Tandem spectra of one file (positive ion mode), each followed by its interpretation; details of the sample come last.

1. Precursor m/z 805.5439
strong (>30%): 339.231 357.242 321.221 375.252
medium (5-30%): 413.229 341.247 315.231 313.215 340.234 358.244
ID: Not annotated. Elutes at 710 s.

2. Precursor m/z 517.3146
strong (>30%): 175.148 [C13H19+] 221.153 [C14H21O2+] 193.159 [C13H21O+] 453.299 [C29H41O4+ (loss of CH2O2 + H2O)] 173.132 [C13H17+]
medium (5-30%): 435.289 [C29H39O3+ (loss of CH6O4)] 145.101 [C11H13+] 219.138 [C14H19O2+] 187.148 [C14H19+] 159.117 [C12H15+]
ID: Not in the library, but it fragments like ilexgeninA (CC1CCC2(C(=O)O)CCC3(C)C(=CCC4C5(C)CCC(O)C(C)(C(=O)O)C5CCC43C)C2C1(C)O) offset by +13.9793 = +O -H2. (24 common, 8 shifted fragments) Ion C30H45O7+, neutral C30H44O7. Treat the relationship as a lead only. Elutes at 710 s.

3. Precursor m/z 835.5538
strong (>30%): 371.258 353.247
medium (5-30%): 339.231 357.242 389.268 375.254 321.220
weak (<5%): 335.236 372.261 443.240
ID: Not annotated. Elutes at 711 s.

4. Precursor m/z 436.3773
strong (>30%): 383.330 [C27H43O+ (loss of 2 H2O + NH3)] 365.320 [C27H41+ (loss of H9NO3)] 341.245 147.117 [C11H15+] 109.101 [C8H13+]
medium (5-30%): 95.086 [C7H11+] 239.163 [C14H23O3+] 140.070 255.211 107.086 [C8H11+]
ID: Composition C27H50NO3+; not identified further. Likely class: Steroids and steroid derivatives. Confidence 1.00. Elutes at 711 s.

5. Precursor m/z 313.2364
strong (>30%): 133.101 [C10H13+] 119.085 [C9H11+] 81.070 [C6H9+] 95.086 [C7H11+] 109.101 [C8H13+] 277.218 135.117 [C10H15+] 83.086 [C6H11+] 149.132 [C11H17+] 147.116 [C11H15+]
ID: Composition C18H33O4+; not identified further. Confidence 1.00. Elutes at 712 s.

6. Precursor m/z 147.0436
strong (>30%): 147.044 [C9H7O2+ precursor] 119.049 [C8H7O+ (loss of CO)]
medium (5-30%): 91.055 [C7H7+ (loss of C2O2)] 123.964
weak (<5%): 118.065 120.052 105.070 119.086
ID: Composition C9H7O2+; not identified further. Confidence 1.00. Elutes at 714 s.

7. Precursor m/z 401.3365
strong (>30%): 336.289 [C21H38NO2+ (loss of CH7NO2)] 70.066 [C4H8N+] 365.315 [C22H41N2O2+ (loss of 2 H2O)]
medium (5-30%): 318.279 [C21H36NO+ (loss of CH9NO3)] 383.326 [C22H43N2O3+ (loss of H2O)] 58.066 [C3H8N+] 366.298 233.226 401.340 [C22H45N2O4+ precursor] 95.086 [C7H11+]
ID: C22H45N2O4+; most likely C22H44N2O4 as [M+H]+. No structure assigned. Confidence 0.93. Elutes at 715 s.

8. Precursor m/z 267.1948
strong (>30%): 123.044 [C7H7O2+] 249.185 [C16H25O2+ (loss of H2O)] 121.101 [C9H13+] 137.096 [C9H13O+] 249.148 151.112 [C10H15O+]
medium (5-30%): 133.101 [C10H13+] 149.060 231.174 [C16H23O+ (loss of 2 H2O)] 83.086 [C6H11+]
ID: Composition C16H27O3+; not identified further. Confidence 0.99. Elutes at 716 s.

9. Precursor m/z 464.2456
strong (>30%): 339.231 [C23H31O2+] 126.022 [C2H8NO3S+] 297.221 [C21H29O+] 321.221 [C23H29O+] 464.243 [C25H38NO5S+ precursor] 161.132 [C12H17+]
medium (5-30%): 203.143 [C14H19O+] 328.157 [C16H26NO4S+] 279.209 215.143 [C15H19O+]
ID: C25H38NO5S+; most likely C25H37NO5S as [M+H]+. No structure assigned. Likely class: Steroids and steroid derivatives. Confidence 0.78. Elutes at 716 s.
Possible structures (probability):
- CC(CC(=O)NCCS(=O)(=O)O)C1CCC2C3C=CC4=CC(=O)CCC4(C)C3CCC12C as [M+H]+ (in silico) 9%
- CC(CC(=O)NCCS(=O)(=O)O)C1CCC2C3C(O)CC4=CC(=O)CCC4(C)C3CCC12C as [M+H-H2O]+ (in silico) 5%
- something else 86%

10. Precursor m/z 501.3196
strong (>30%): 187.148 [C14H19+] 159.117 [C12H15+] 205.158 [C14H21O+] 173.132 [C13H17+] 161.132 [C12H17+] 130.050 95.086 [C7H11+] 147.076 185.133 [C14H17+] 465.300 [C30H41O4+ (loss of 2 H2O)]
ID: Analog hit: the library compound | CC1CCC2(C(=O)O)CCC3(C)C(=CCC4C5(C)C(O)C(O)C(O)C(C)(C)C5CCC43C)C2C1(C)O | [M+H]+ | delta -4.0313 | -H4. (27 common, 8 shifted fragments) That gives C30H44O6 ([M+H]+). The formula is firmer than the structure. Elutes at 716 s.

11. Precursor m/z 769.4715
strong (>30%): 439.357 [C30H47O2+] 421.345 85.029 [C4H5O2+] 201.163 [C15H21+] 97.029 [C5H5O2+] 133.050 [C5H9O4+] 219.174 [C15H23O+] 189.163 [C14H21+] 177.164 [C13H21+] 207.174 [C14H23O+]
ID: C41H69O13+; most likely C41H68O13 as [M+H]+. No structure assigned. Likely class: Prenol lipids. Confidence 0.91. Elutes at 716 s.

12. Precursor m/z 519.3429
strong (>30%): 147.076 [C5H11N2O3+] 130.050 [C5H8NO3+] 129.066 [C5H9N2O2+]
medium (5-30%): 84.045 [C4H6NO+] 337.252 [C24H33O+] 355.263 [C24H35O2+] 101.071 [C4H9N2O+] 83.061 [C4H7N2+] 85.065 [C5H9O+] 501.331
ID: Composition C29H47N2O6+; not identified further. Likely class: Steroids and steroid derivatives. Confidence 1.00. Elutes at 717 s.

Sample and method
Species: Mus musculus
Treatment: high-fat diet
Title: The effect of Hyperoside in High-fat Fed mus on Metabolism
Keywords: hyperin, intestinal flora, transcriptomics, metabolomics
Repository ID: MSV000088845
